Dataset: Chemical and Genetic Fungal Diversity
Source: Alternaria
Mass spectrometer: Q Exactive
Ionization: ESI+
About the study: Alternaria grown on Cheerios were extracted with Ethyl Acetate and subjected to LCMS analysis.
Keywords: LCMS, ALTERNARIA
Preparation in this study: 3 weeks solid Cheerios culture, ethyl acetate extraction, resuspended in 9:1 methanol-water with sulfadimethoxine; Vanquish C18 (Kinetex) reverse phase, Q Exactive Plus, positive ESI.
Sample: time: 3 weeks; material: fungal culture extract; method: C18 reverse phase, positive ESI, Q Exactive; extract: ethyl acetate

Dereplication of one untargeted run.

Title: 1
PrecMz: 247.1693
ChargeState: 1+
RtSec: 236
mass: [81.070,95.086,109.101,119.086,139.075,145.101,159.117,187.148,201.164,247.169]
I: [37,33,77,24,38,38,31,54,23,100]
ann: ["C6H9+","C7H11+","C8H13+","C9H11+","C8H11O2+","C11H13+","C12H15+","C14H19+","C15H21+","C16H23O2+ precursor"]
ID: The ion is C16H23O2+.

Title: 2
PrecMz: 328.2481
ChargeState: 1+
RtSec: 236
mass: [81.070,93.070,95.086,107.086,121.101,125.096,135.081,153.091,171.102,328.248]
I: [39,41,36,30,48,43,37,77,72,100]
ann: ["C6H9+","C7H9+","C7H11+","C8H11+",null,"C8H13O+","C9H11O+","C9H13O2+","C9H15O3+","C18H34NO4+ precursor"]
ID: The ion is C18H34NO4+.

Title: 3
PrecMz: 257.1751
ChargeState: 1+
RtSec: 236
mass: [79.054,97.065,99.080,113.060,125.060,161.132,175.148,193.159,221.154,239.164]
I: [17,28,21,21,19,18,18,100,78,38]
ann: ["C6H7+","C6H9O+","C6H11O+","C6H9O2+","C7H9O2+","C12H17+","C13H19+","C13H21O+","C14H21O2+","C14H23O3+"]
ID: The ion is C14H25O4+.

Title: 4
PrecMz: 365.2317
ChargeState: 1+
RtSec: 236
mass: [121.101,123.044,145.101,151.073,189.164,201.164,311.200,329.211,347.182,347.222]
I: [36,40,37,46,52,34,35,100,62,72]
ann: [null,"C7H7O2+","C11H13+",null,"C14H21+","C15H21+","C21H27O2+","C21H29O3+",null,"C21H31O4+"]
ID: C21H33O5+; most likely C21H32O5 as [M+H]+. No structure assigned.

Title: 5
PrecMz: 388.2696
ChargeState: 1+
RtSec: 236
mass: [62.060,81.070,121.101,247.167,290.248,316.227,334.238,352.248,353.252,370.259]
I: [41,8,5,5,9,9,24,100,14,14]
ann: ["C2H8NO+","C6H9+",null,null,"C19H32NO+","C20H30NO2+","C20H32NO3+","C20H34NO4+",null,"C20H36NO5+"]
ID: C20H38NO6+; most likely C20H37NO6 as [M+H]+. No structure assigned.

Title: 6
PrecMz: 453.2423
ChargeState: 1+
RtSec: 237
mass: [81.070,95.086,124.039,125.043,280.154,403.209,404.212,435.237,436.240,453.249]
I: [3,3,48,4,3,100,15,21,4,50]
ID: Unknown.

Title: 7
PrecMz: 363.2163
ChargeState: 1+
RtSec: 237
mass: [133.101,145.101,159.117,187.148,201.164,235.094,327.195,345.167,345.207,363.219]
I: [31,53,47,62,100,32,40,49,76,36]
ann: [null,"C11H13+","C12H15+","C14H19+","C15H21+",null,"C21H27O3+",null,"C21H29O4+","C21H31O5+ precursor"]
ID: C21H31O5+; most likely C21H30O5 as [M+H]+. No structure assigned.

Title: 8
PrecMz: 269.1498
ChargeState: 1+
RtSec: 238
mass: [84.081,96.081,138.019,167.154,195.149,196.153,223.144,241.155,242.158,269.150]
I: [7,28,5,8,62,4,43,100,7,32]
ann: ["C5H10N+","C6H10N+","C6H4NO3+","C10H19N2+","C11H19N2O+",null,"C12H19N2O2+","C12H21N2O3+",null,"C13H21N2O4+ precursor"]
ID: The ion is C13H21N2O4+.
